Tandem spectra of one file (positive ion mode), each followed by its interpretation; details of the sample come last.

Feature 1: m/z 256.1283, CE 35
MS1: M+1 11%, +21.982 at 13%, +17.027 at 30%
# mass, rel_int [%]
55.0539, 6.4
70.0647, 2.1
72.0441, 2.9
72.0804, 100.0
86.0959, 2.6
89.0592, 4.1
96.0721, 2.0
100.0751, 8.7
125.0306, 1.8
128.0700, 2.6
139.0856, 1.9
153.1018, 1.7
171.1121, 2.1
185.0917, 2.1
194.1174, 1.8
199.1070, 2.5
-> Composition C11H18N3O4+; not identified further. Class: Carboxylic acids and derivatives. Elutes at 3.5 min.
Peaks: m/z 55.0539 C4H7+; m/z 72.0804 C4H10N+; m/z 89.0592 C4H9O2+; m/z 100.0751 C5H10NO+

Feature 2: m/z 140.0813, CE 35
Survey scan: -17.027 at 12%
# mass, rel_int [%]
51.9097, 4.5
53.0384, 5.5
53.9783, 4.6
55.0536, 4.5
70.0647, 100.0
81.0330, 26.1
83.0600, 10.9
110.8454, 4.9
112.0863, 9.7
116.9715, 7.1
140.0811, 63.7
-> Composition C6H10N3O+; not identified further. Possibly formed in the source. Elutes at 3.6 min.
Peaks: m/z 53.0384 C4H5+ loss of C2H5N3O; m/z 55.0536 C4H7+ loss of C2H3N3O; m/z 70.0647 C4H8N+ loss of C2H2N2O; m/z 81.0330 C5H5O+ loss of CH5N3; m/z 83.0600 C4H7N2+ loss of C2H3NO; m/z 112.0863 C5H10N3+ loss of CO; m/z 140.0811 C6H10N3O+ (precursor)

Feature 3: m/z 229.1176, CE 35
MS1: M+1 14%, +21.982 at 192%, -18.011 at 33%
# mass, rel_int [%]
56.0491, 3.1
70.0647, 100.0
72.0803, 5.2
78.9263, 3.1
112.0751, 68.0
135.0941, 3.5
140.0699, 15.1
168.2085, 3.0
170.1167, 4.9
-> C10H17N2O4+; most likely C10H16N2O4 as [M+H]+. No structure assigned. Class: Carboxylic acids and derivatives. Elutes at 3.6 min.
Structure candidates for C10H16N2O4 [M+H]+, most likely first: CC(=O)N1CCCC1C(=O)NC(C)C(=O)O (in silico) (11%); none of these (89%)
Peaks: m/z 70.0647 C4H8N+; m/z 72.0803 C4H10N+; m/z 112.0751 C6H10NO+; m/z 140.0699 C7H10NO2+ loss of C3H7NO2; m/z 170.1167 C9H16NO2+ loss of CHNO2

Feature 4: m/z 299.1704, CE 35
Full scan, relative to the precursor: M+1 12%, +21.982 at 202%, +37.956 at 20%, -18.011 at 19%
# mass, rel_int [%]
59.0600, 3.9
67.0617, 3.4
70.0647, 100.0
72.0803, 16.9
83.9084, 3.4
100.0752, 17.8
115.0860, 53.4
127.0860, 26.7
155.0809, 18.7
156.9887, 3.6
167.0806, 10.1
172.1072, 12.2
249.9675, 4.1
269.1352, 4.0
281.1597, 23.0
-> C13H23N4O4+; most likely C13H22N4O4 as [M+H]+. No structure assigned. Elutes at 3.7 min.
Structure candidates for C13H22N4O4 [M+H]+, most likely first: CC(C)C(NC=O)C(=O)NCC(=O)N1CCCC1C(N)=O (in silico) (13%); none of these (87%)
Peaks: m/z 70.0647 C4H8N+; m/z 72.0803 C4H10N+; m/z 100.0752 C5H10NO+; m/z 115.0860 C5H11N2O+; m/z 127.0860 C6H11N2O+; m/z 155.0809 C7H11N2O2+; m/z 167.0806 C8H11N2O2+; m/z 172.1072 C7H14N3O2+; m/z 281.1597 C13H21N4O3+ loss of H2O

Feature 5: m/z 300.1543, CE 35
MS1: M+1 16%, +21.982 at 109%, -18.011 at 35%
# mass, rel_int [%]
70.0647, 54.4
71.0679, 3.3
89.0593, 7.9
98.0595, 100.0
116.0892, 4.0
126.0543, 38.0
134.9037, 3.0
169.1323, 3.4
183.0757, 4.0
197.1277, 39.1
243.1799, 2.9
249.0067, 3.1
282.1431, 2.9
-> C13H22N3O5+; most likely C13H21N3O5 as [M+H]+. No structure assigned. Class: Carboxylic acids and derivatives. Elutes at 3.7 min.
Structure candidates for C13H21N3O5 [M+H]+, most likely first: CC(C)C(NC(=O)C1CCCN1C=O)C(=O)NCC(=O)O (in silico) (14%); CC(C)C(NC(=O)CNC(=O)C1CCCN1C=O)C(=O)O (in silico) (7%); none of these (79%)
Peaks: m/z 70.0647 C4H8N+; m/z 89.0593 C4H9O2+; m/z 98.0595 C5H8NO+; m/z 126.0543 C6H8NO2+; m/z 197.1277 C10H17N2O2+

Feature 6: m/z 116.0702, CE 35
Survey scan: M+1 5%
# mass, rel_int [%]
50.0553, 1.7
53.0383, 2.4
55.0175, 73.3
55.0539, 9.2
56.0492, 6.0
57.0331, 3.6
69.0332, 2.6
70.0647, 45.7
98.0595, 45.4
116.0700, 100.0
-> Composition C5H10NO2+; not identified further. Elutes at 3.7 min.
Peaks: m/z 55.0175 C3H3O+ loss of C2H7NO; m/z 55.0539 C4H7+ loss of CH3NO2; m/z 56.0492 C3H6N+ loss of C2H4O2; m/z 57.0331 C3H5O+ loss of C2H5NO; m/z 70.0647 C4H8N+ loss of CH2O2; m/z 98.0595 C5H8NO+ loss of H2O; m/z 116.0700 C5H10NO2+ (precursor)

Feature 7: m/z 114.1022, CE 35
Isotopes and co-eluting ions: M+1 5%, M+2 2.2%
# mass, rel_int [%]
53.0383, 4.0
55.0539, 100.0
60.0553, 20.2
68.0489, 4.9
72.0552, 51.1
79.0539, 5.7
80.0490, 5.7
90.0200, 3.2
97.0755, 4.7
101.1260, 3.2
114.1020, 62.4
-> C5H12N3+; most likely C5H11N3 as [M+H]+. No structure assigned. Class: Organonitrogen compounds. Elutes at 3.7 min.
Structure candidates for C5H11N3 [M+H]+, most likely first: 2-but-3-enylguanidine, C=CCCN=C(N)N (34%); 2-(cyclopropylmethyl)guanidine, NC(N)=NCC1CC1 (5%); none of these (61%)
Peaks: m/z 55.0539 C4H7+ loss of CH5N3; m/z 68.0489 C4H6N+ loss of CH6N2; m/z 97.0755 C5H9N2+ loss of NH3; m/z 114.1020 C5H12N3+ (precursor)

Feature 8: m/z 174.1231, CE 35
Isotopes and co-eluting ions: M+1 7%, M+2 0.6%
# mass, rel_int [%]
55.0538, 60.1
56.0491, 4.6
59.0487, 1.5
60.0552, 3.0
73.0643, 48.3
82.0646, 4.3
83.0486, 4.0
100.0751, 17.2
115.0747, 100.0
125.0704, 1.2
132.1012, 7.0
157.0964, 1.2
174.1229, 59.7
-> C7H16N3O2+; most likely C7H15N3O2 as [M+H]+. No structure assigned. Elutes at 3.7 min.
Peaks: m/z 55.0538 C4H7+; m/z 56.0491 C3H6N+; m/z 73.0643 C4H9O+; m/z 82.0646 C5H8N+ loss of C2H8N2O2; m/z 83.0486 C5H7O+ loss of C2H9N3O; m/z 100.0751 C5H10NO+ loss of C2H6N2O; m/z 115.0747 C6H11O2+ loss of CH5N3; m/z 132.1012 C6H14NO2+ loss of CH2N2; m/z 174.1229 C7H16N3O2+ (precursor)

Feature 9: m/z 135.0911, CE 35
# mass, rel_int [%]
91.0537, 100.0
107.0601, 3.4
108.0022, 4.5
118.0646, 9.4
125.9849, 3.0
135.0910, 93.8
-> Composition C8H11N2+; not identified further. Elutes at 3.8 min.
Peaks: m/z 91.0537 C7H7+ loss of CH4N2; m/z 118.0646 C8H8N+ loss of NH3; m/z 135.0910 C8H11N2+ (precursor)

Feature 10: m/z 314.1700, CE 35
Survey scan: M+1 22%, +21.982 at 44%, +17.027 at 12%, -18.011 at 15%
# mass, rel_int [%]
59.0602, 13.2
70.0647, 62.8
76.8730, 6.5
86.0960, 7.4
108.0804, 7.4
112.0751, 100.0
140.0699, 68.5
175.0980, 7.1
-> C14H24N3O5+; most likely C14H23N3O5 as [M+H]+. No structure assigned. Elutes at 3.8 min.
Peaks: m/z 59.0602 C2H7N2+; m/z 70.0647 C4H8N+; m/z 86.0960 C5H12N+; m/z 108.0804 C7H10N+; m/z 112.0751 C6H10NO+; m/z 140.0699 C7H10NO2+

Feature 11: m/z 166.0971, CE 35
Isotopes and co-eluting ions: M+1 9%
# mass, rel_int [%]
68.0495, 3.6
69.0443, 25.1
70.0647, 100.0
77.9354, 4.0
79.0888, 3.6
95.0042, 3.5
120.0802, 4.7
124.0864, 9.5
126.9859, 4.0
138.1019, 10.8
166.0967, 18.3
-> Composition C8H12N3O+; not identified further. Elutes at 3.8 min.
Peaks: m/z 69.0443 C3H5N2+ loss of C5H7NO; m/z 70.0647 C4H8N+ loss of C4H4N2O; m/z 124.0864 C6H10N3+ loss of C2H2O; m/z 138.1019 C7H12N3+ loss of CO; m/z 166.0967 C8H12N3O+ (precursor)

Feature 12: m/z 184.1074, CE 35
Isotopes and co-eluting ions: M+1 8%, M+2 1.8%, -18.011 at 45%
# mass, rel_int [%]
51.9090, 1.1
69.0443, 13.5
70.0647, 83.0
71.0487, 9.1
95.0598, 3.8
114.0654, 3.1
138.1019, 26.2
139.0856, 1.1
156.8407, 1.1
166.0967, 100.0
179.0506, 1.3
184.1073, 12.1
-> Composition C8H14N3O2+; not identified further. Elutes at 3.8 min.
Peaks: m/z 69.0443 C3H5N2+; m/z 70.0647 C4H8N+; m/z 71.0487 C4H7O+; m/z 138.1019 C7H12N3+ loss of CH2O2; m/z 166.0967 C8H12N3O+ loss of H2O; m/z 184.1073 C8H14N3O2+ (precursor)

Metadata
Species: Homo sapiens
Instrument: Obitrap ID-X Tribrid
Study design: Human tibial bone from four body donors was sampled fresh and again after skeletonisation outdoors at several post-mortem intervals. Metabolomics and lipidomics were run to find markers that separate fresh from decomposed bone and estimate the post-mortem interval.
Sample metadata: method: HILIC, positive ESI, metabolomics; clinical group: deceased body donor; time: 2-10 days (fresh, pre-placement); material: tibial bone; decomposition stage: Fresh
Title: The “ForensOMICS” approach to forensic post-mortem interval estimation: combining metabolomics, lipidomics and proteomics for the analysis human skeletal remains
